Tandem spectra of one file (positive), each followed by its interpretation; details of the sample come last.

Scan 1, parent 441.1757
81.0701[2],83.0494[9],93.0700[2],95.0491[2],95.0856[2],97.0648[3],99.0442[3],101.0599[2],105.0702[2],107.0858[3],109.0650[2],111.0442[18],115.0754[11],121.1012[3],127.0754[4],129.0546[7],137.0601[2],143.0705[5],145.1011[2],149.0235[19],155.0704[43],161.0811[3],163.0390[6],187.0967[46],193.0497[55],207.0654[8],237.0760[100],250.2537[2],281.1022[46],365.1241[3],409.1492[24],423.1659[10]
C21H29O10+; most likely C21H28O10 as [M+H]+. No structure assigned. Estimated probability 0.86. Retention time: 484 s.
Annotated peaks: 83.0494 C5H7O+ | 111.0442 C6H7O2+ | 115.0754 C6H11O2+ | 129.0546 C6H9O3+ | 143.0705 C7H11O3+ | 149.0235 C8H5O3+ | 155.0704 C8H11O3+ | 163.0390 C9H7O3+ | 187.0967 C9H15O4+ | 193.0497 C10H9O4+ | 207.0654 C11H11O4+ | 237.0760 C12H13O5+ | 281.1022 C14H17O6+ | 409.1492 C20H25O9+ loss of CH4O | 423.1659 C21H27O9+ loss of H2O

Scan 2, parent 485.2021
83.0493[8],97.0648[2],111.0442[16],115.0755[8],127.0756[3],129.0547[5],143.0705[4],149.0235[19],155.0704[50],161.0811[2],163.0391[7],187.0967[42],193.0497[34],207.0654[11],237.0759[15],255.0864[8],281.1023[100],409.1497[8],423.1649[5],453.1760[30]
C23H33O11+; most likely C23H32O11 as [M+H]+. No structure assigned. Estimated probability 0.90. Retention time: 486 s.
Annotated peaks: 83.0493 C5H7O+ | 111.0442 C6H7O2+ | 115.0755 C6H11O2+ | 129.0547 C6H9O3+ | 143.0705 C7H11O3+ | 149.0235 C8H5O3+ | 155.0704 C8H11O3+ | 163.0391 C9H7O3+ | 187.0967 C9H15O4+ | 193.0497 C10H9O4+ | 207.0654 C11H11O4+ | 237.0759 C12H13O5+ | 255.0864 C12H15O6+ | 281.1023 C14H17O6+ | 409.1497 C20H25O9+ loss of C3H8O2 | 423.1649 C21H27O9+ loss of C2H6O2 | 453.1760 C22H29O10+ loss of CH4O

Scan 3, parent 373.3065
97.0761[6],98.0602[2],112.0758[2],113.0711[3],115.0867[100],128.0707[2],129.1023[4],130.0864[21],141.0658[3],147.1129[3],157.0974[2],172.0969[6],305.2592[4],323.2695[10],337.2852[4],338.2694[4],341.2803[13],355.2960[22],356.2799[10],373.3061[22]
C20H41N2O4+; most likely C20H40N2O4 as [M+H]+. No structure assigned. Likely class: Carboxylic acids and derivatives. Estimated probability 1.00. Retention time: 524 s.
Candidates for C20H40N2O4 [M+H]+, with the chance of each: 0.06 CCCCCCCCCCCCC(O)CC(=O)NC(CCCN)C(=O)O (in silico) | 0.94 other
Annotated peaks: 97.0761 C5H9N2+ | 115.0867 C5H11N2O+ | 130.0864 C6H12NO2+ | 172.0969 C8H14NO3+ | 323.2695 C19H35N2O2+ loss of CH6O2 | 338.2694 C20H36NO3+ loss of H2O + NH3 | 341.2803 C19H37N2O3+ loss of CH4O | 355.2960 C20H39N2O3+ loss of H2O | 356.2799 C20H38NO4+ loss of NH3 | 373.3061 C20H41N2O4+ (precursor)

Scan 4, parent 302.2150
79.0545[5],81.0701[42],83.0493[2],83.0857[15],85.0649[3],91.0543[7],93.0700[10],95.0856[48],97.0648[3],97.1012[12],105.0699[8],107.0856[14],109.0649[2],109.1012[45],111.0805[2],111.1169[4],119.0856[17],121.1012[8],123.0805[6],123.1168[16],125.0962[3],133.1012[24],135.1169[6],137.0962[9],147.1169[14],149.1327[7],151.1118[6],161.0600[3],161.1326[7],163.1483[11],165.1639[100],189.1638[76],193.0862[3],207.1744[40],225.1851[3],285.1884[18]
Best ion formula, uncertain: C16H32NO2S+. Estimated probability 0.81. Retention time: 530 s.
Annotated peaks: 79.0545 C6H7+ | 81.0701 C6H9+ | 83.0857 C6H11+ | 91.0543 C7H7+ | 93.0700 C7H9+ | 95.0856 C7H11+ | 97.1012 C7H13+ | 105.0699 C8H9+ | 107.0856 C8H11+ | 109.1012 C8H13+ | 111.1169 C8H15+ | 119.0856 C9H11+ | 121.1012 C9H13+ | 123.0805 C8H11O+ | 123.1168 C9H15+ | 133.1012 C10H13+ | 135.1169 C10H15+ | 137.0962 C9H13O+ | 147.1169 C11H15+ | 149.1327 C11H17+ | 151.1118 C10H15O+ | 161.1326 C12H17+ | 163.1483 C12H19+ | 165.1639 C12H21+ | 189.1638 C14H21+ | 207.1744 C14H23O+ loss of C2H9NOS | 285.1884 C16H29O2S+ loss of NH3

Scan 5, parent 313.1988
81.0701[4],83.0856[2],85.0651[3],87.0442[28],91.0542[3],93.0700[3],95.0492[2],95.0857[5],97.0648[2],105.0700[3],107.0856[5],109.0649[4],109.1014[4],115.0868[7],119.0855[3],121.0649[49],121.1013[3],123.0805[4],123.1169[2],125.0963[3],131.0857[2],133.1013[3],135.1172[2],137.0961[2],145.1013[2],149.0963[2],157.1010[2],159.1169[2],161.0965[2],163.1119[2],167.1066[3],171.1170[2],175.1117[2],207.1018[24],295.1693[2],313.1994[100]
C15H30NaO5+; most likely C15H30O5 as [M+Na]+. No structure assigned. Another ion of the same compound would help confirm this. Estimated probability 0.93. Retention time: 536 s.
Annotated peaks: 81.0701 C6H9+ | 83.0856 C6H11+ | 85.0651 C5H9O+ | 87.0442 C4H7O2+ | 91.0542 C7H7+ | 93.0700 C7H9+ | 95.0492 C6H7O+ | 95.0857 C7H11+ | 105.0700 C8H9+ | 107.0856 C8H11+ | 109.0649 C7H9O+ | 109.1014 C8H13+ | 119.0855 C9H11+ | 121.0649 C8H9O+ | 121.1013 C9H13+ | 123.0805 C8H11O+ | 125.0963 C8H13O+ | 131.0857 C10H11+ | 133.1013 C10H13+ | 149.0963 C10H13O+ | 157.1010 C12H13+ | 159.1169 C12H15+ | 167.1066 C10H15O2+ | 175.1117 C12H15O+ | 313.1994 C15H30NaO5+ (precursor)

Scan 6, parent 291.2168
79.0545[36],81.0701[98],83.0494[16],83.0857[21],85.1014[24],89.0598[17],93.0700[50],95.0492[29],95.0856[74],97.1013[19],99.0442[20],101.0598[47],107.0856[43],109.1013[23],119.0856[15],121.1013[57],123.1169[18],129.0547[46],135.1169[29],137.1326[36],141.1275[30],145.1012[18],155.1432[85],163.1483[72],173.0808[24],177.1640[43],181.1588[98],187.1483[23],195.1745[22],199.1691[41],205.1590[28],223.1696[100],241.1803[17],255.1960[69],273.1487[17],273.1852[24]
C15H31O5+; most likely C15H30O5 as [M+H]+. No structure assigned. Estimated probability 0.99. Retention time: 536 s.
Annotated peaks: 79.0545 C6H7+ | 81.0701 C6H9+ | 83.0494 C5H7O+ | 83.0857 C6H11+ | 85.1014 C6H13+ | 89.0598 C4H9O2+ | 93.0700 C7H9+ | 95.0492 C6H7O+ | 95.0856 C7H11+ | 97.1013 C7H13+ | 99.0442 C5H7O2+ | 101.0598 C5H9O2+ | 107.0856 C8H11+ | 109.1013 C8H13+ | 119.0856 C9H11+ | 121.1013 C9H13+ | 123.1169 C9H15+ | 129.0547 C6H9O3+ | 135.1169 C10H15+ | 137.1326 C10H17+ | 141.1275 C9H17O+ | 145.1012 C11H13+ | 155.1432 C10H19O+ | 163.1483 C12H19+ | 177.1640 C13H21+ | 181.1588 C12H21O+ | 187.1483 C14H19+ | 195.1745 C13H23O+ loss of C2H8O4 | 199.1691 C12H23O2+ loss of C3H8O3 | 205.1590 C14H21O+ loss of CH10O4 | 223.1696 C14H23O2+ loss of CH8O3 | 241.1803 C14H25O3+ loss of CH6O2 | 255.1960 C15H27O3+ loss of 2 H2O

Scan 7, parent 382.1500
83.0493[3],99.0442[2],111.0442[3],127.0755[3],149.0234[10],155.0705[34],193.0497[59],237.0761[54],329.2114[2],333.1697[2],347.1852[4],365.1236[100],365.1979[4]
C18H24NO8+; most likely C18H20O8 as [M+NH4]+. No structure assigned. Estimated probability 0.93. Retention time: 547 s.
Candidates for C18H20O8 [M+NH4]+, with the chance of each: 0.15 O=C1CCCCC(=O)OCCOC(=O)c2cccc(c2)C(=O)OCCO1 | 0.05 O=C1CCCCC(=O)OCCOC(=O)c2ccccc2C(=O)OCCO1 (in silico) | 0.03 O=C1CCCCC(=O)OCCOC(=O)c2ccc(cc2)C(=O)OCCO1 (in silico) | 0.77 other
Annotated peaks: 149.0234 C8H5O3+ | 155.0705 C8H11O3+ | 193.0497 C10H9O4+ | 237.0761 C12H13O5+ | 365.1236 C18H21O8+ loss of NH3

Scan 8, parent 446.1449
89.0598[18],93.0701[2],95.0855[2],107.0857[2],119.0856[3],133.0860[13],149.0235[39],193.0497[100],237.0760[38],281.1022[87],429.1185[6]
Ion formula C22H24NO9+; adduct and structure open. Estimated probability 1.00. Retention time: 555 s.
Annotated peaks: 89.0598 C4H9O2+ | 133.0860 C6H13O3+ | 149.0235 C8H5O3+ | 193.0497 C10H9O4+ | 237.0760 C12H13O5+ | 281.1022 C14H17O6+ | 429.1185 C22H21O9+ loss of NH3

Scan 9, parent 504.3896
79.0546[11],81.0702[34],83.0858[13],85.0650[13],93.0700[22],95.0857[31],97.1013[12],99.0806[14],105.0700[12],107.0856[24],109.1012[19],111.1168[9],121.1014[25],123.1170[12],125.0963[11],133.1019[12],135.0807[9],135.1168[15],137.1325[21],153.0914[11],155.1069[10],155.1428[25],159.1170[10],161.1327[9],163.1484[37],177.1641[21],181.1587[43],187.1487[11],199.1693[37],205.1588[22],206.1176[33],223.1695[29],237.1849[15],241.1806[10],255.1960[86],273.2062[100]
Ion formula C27H54NO7+; adduct and structure open. Estimated probability 1.00. Retention time: 670 s.
Annotated peaks: 79.0546 C6H7+ | 81.0702 C6H9+ | 83.0858 C6H11+ | 85.0650 C5H9O+ | 93.0700 C7H9+ | 95.0857 C7H11+ | 97.1013 C7H13+ | 99.0806 C6H11O+ | 105.0700 C8H9+ | 107.0856 C8H11+ | 109.1012 C8H13+ | 111.1168 C8H15+ | 121.1014 C9H13+ | 123.1170 C9H15+ | 125.0963 C8H13O+ | 133.1019 C10H13+ | 135.0807 C9H11O+ | 135.1168 C10H15+ | 137.1325 C10H17+ | 153.0914 C9H13O2+ | 155.1069 C9H15O2+ | 155.1428 C10H19O+ | 159.1170 C12H15+ | 161.1327 C12H17+ | 163.1484 C12H19+ | 177.1641 C13H21+ | 181.1587 C12H21O+ | 187.1487 C14H19+ | 199.1693 C12H23O2+ | 205.1588 C14H21O+ | 206.1176 C12H16NO2+ | 223.1695 C14H23O2+ | 237.1849 C15H25O2+ | 241.1806 C14H25O3+ | 255.1960 C15H27O3+ | 273.2062 C15H29O4+

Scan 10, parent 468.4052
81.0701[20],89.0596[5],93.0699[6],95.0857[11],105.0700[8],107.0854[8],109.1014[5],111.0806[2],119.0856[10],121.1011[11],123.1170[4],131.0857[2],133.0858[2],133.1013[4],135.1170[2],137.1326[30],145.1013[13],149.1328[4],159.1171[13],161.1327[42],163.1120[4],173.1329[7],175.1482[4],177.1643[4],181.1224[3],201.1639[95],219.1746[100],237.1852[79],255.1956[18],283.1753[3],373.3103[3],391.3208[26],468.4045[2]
Best ion formula, uncertain: C28H54NO4+. Estimated probability 0.88. Retention time: 706 s.
Annotated peaks: 81.0701 C6H9+ | 93.0699 C7H9+ | 95.0857 C7H11+ | 105.0700 C8H9+ | 107.0854 C8H11+ | 109.1014 C8H13+ | 119.0856 C9H11+ | 121.1011 C9H13+ | 137.1326 C10H17+ | 145.1013 C11H13+ | 159.1171 C12H15+ | 161.1327 C12H17+ | 163.1120 C11H15O+ | 173.1329 C13H17+ | 201.1639 C15H21+ | 219.1746 C15H23O+ | 237.1852 C15H25O2+ | 255.1956 C15H27O3+ | 391.3208 C25H43O3+ loss of C3H11NO | 468.4045 C28H54NO4+ (precursor)

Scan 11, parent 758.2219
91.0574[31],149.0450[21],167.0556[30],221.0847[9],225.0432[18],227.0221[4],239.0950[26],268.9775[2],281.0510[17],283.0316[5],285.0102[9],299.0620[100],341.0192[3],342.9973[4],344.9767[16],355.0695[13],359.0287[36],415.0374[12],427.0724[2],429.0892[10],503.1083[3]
No annotation. Retention time: 752 s.

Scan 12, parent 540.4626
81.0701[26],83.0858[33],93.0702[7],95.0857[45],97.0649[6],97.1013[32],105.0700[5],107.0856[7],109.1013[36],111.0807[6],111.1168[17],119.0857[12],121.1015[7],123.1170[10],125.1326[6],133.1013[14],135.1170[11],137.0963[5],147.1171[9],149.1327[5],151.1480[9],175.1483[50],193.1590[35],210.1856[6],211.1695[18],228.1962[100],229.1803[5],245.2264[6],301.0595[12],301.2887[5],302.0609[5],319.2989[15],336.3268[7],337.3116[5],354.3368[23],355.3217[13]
Best ion formula, uncertain: C32H62NO5+. Estimated probability 0.76. Retention time: 755 s.
Annotated peaks: 81.0701 C6H9+ | 83.0858 C6H11+ | 93.0702 C7H9+ | 95.0857 C7H11+ | 97.0649 C6H9O+ | 97.1013 C7H13+ | 105.0700 C8H9+ | 107.0856 C8H11+ | 109.1013 C8H13+ | 111.0807 C7H11O+ | 111.1168 C8H15+ | 119.0857 C9H11+ | 121.1015 C9H13+ | 123.1170 C9H15+ | 125.1326 C9H17+ | 133.1013 C10H13+ | 135.1170 C10H15+ | 137.0963 C9H13O+ | 147.1171 C11H15+ | 149.1327 C11H17+ | 151.1480 C11H19+ | 175.1483 C13H19+ | 193.1590 C13H21O+ | 210.1856 C13H24NO+ | 211.1695 C13H23O2+ | 228.1962 C13H26NO2+ | 229.1803 C13H25O3+ | 245.2264 C18H29+ | 319.2989 C22H39O+ | 336.3268 C22H42NO+ | 354.3368 C22H44NO2+ | 355.3217 C22H43O3+

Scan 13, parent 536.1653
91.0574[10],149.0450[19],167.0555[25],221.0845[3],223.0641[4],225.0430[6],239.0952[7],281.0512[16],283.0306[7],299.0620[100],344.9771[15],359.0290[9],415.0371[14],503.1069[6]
Not annotated. Retention time: 759 s.

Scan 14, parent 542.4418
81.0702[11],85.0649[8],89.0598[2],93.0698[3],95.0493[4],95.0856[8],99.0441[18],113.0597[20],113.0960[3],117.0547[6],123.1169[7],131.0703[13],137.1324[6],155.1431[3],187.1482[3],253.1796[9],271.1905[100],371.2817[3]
Best ion formula, uncertain: C31H60NO6+. Estimated probability 0.58. Retention time: 770 s.
Annotated peaks: 81.0702 C6H9+ | 85.0649 C5H9O+ | 95.0493 C6H7O+ | 95.0856 C7H11+ | 99.0441 C5H7O2+ | 113.0597 C6H9O2+ | 117.0547 C5H9O3+ | 123.1169 C9H15+ | 131.0703 C6H11O3+ | 137.1324 C10H17+ | 253.1796 C15H25O3+ | 271.1905 C15H27O4+

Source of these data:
Source given for the study: environmental samples
MS platform: Q Exactive
Study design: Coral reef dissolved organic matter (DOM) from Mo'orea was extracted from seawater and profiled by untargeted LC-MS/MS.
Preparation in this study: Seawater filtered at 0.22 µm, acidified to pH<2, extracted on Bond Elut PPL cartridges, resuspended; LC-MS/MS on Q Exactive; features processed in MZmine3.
Setting: coral reef, Mo'orea
Material: seawater DOM (PPL extract)
Method: Q Exactive LC-MS/MS, PPL extract
Data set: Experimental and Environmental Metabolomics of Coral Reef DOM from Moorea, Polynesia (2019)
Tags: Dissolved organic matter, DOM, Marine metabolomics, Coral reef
